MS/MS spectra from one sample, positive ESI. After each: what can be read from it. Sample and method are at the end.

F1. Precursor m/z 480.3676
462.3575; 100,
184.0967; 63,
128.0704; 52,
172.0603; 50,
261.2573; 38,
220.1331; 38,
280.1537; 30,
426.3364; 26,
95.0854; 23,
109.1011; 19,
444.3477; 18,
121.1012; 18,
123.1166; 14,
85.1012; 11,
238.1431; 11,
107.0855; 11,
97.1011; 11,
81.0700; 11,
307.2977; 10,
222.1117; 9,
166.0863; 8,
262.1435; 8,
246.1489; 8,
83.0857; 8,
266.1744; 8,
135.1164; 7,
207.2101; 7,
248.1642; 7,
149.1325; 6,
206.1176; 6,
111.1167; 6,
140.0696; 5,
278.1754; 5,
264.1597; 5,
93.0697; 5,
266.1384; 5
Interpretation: Likely formula C28H49NO5 ([M+H]+, ion C28H50NO5+). Observed at 7.2 min.
Peak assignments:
  81.0700 C6H9+
  83.0857 C6H11+
  85.1012 C6H13+
  93.0697 C7H9+
  95.0854 C7H11+
  97.1011 C7H13+
  107.0855 C8H11+
  109.1011 C8H13+
  111.1167 C8H15+
  121.1012 C9H13+
  123.1166 C9H15+
  128.0704 C6H10NO2+
  135.1164 C10H15+
  140.0696 C7H10NO2+
  149.1325 C11H17+
  166.0863 C9H12NO2+
  172.0603 C7H10NO4+
  184.0967 C9H14NO3+
  206.1176 C12H16NO2+
  207.2101 C15H27+
  220.1331 C13H18NO2+
  222.1117 C12H16NO3+
  238.1431 C13H20NO3+
  246.1489 C15H20NO2+
  248.1642 C15H22NO2+
  261.2573 C19H33+
  262.1435 C15H20NO3+
  264.1597 C15H22NO3+
  266.1384 C14H20NO4+
  266.1744 C15H24NO3+
  278.1754 C16H24NO3+
  280.1537 C15H22NO4+
  426.3364 C28H44NO2+ (loss of 3 H2O)
  444.3477 C28H46NO3+ (loss of 2 H2O)
  462.3575 C28H48NO4+ (loss of H2O)

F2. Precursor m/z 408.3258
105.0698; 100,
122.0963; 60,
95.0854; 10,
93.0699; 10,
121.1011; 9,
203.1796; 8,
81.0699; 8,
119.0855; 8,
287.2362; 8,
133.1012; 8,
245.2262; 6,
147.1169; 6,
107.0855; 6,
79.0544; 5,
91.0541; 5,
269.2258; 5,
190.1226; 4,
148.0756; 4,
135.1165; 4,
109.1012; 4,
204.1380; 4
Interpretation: [M+H]+ of FA 20:4 amide of phenethylamine, C28H41NO; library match, given at the level the spectrum supports. (N-acyl amide). Observed at 6.8 min.
Peak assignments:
  79.0544 C6H7+
  81.0699 C6H9+
  91.0541 C7H7+
  93.0699 C7H9+
  95.0854 C7H11+
  105.0698 C8H9+
  107.0855 C8H11+
  109.1012 C8H13+
  119.0855 C9H11+
  121.1011 C9H13+
  122.0963 C8H12N+
  133.1012 C10H13+
  135.1165 C10H15+
  147.1169 C11H15+
  148.0756 C9H10NO+
  190.1226 C12H16NO+
  203.1796 C15H23+
  204.1380 C13H18NO+
  245.2262 C18H29+ (loss of C10H13NO)
  269.2258 C20H29+ (loss of C8H13NO)
  287.2362 C20H31O+ (loss of C8H11N)

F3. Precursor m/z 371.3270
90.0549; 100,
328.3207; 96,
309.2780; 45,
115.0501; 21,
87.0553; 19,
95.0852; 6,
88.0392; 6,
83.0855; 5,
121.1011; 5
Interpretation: Ion formula C21H43N2O3+; adduct and structure open. Class: Carboxylic acids and derivatives. Observed at 6.8 min.
Peak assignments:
  83.0855 C6H11+
  87.0553 C3H7N2O+
  88.0392 C3H6NO2+
  90.0549 C3H8NO2+
  95.0852 C7H11+
  115.0501 C4H7N2O2+
  121.1011 C9H13+
  309.2780 C20H37O2+ (loss of CH6N2O)
  328.3207 C20H42NO2+ (loss of HNCO)

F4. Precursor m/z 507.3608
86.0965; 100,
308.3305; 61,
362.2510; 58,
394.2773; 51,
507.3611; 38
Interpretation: Best formula C29H50N2O3S as [M+H]+; not identified further. Observed at 7.9 min.
Peak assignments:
  86.0965 C5H12N+
  308.3305 C21H42N+ (loss of C8H9NO3S)
  362.2510 C22H36NOS+ (loss of C7H15NO2)
  394.2773 C23H40NO2S+ (loss of C6H11NO)
  507.3611 C29H51N2O3S+ precursor

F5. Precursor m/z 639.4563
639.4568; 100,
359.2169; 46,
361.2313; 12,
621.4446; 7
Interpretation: Not annotated. Observed at 7.2 min.

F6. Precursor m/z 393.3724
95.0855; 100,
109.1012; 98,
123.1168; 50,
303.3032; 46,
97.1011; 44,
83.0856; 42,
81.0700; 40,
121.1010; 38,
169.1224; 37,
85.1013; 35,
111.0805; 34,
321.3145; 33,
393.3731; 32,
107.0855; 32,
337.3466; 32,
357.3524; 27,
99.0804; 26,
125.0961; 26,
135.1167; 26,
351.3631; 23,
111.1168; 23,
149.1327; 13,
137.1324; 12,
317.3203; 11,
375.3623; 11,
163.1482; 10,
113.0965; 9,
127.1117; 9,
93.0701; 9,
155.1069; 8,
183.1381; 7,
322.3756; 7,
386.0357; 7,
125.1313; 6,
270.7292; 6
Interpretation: Ion formula C26H49O2+; adduct and structure open. Observed at 7.7 min.
Peak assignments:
  81.0700 C6H9+
  83.0856 C6H11+
  85.1013 C6H13+
  93.0701 C7H9+
  95.0855 C7H11+
  97.1011 C7H13+
  99.0804 C6H11O+
  107.0855 C8H11+
  109.1012 C8H13+
  111.0805 C7H11O+
  111.1168 C8H15+
  113.0965 C7H13O+
  121.1010 C9H13+
  123.1168 C9H15+
  125.0961 C8H13O+
  127.1117 C8H15O+
  135.1167 C10H15+
  137.1324 C10H17+
  149.1327 C11H17+
  155.1069 C9H15O2+
  163.1482 C12H19+
  169.1224 C10H17O2+
  183.1381 C11H19O2+
  317.3203 C23H41+ (loss of C3H8O2)
  321.3145 C22H41O+ (loss of C4H8O)
  337.3466 C23H45O+ (loss of C3H4O)
  351.3631 C24H47O+ (loss of C2H2O)
  357.3524 C26H45+ (loss of 2 H2O)
  375.3623 C26H47O+ (loss of H2O)
  393.3731 C26H49O2+ precursor

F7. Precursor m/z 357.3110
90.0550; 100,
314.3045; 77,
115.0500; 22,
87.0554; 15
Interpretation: Likely formula C20H40N2O3 ([M+H]+, ion C20H41N2O3+). Class: Carboxylic acids and derivatives. Observed at 6.6 min.
Peak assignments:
  87.0554 C3H7N2O+
  90.0550 C3H8NO2+
  115.0500 C4H7N2O2+
  314.3045 C19H40NO2+ (loss of HNCO)

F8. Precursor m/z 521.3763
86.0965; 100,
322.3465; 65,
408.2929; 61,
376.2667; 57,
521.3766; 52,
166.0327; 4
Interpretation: Ion C30H53N2O3S+; neutral C30H52N2O3S, RDBE 6; structure open. Observed at 8.1 min.
Peak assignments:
  86.0965 C5H12N+
  166.0327 C8H8NOS+
  322.3465 C22H44N+ (loss of C8H9NO3S)
  376.2667 C23H38NOS+ (loss of C7H15NO2)
  408.2929 C24H42NO2S+ (loss of C6H11NO)
  521.3766 C30H53N2O3S+ precursor

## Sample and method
Species: Homo sapiens
MS platform: Q Exactive
Clinical group: no disease reported
Extract: methanol-water (1:1)
Method: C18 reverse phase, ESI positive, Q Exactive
Material: tooth powder
Title: phase2 1000 teeth
Keywords: Teeth, Stains
MassIVE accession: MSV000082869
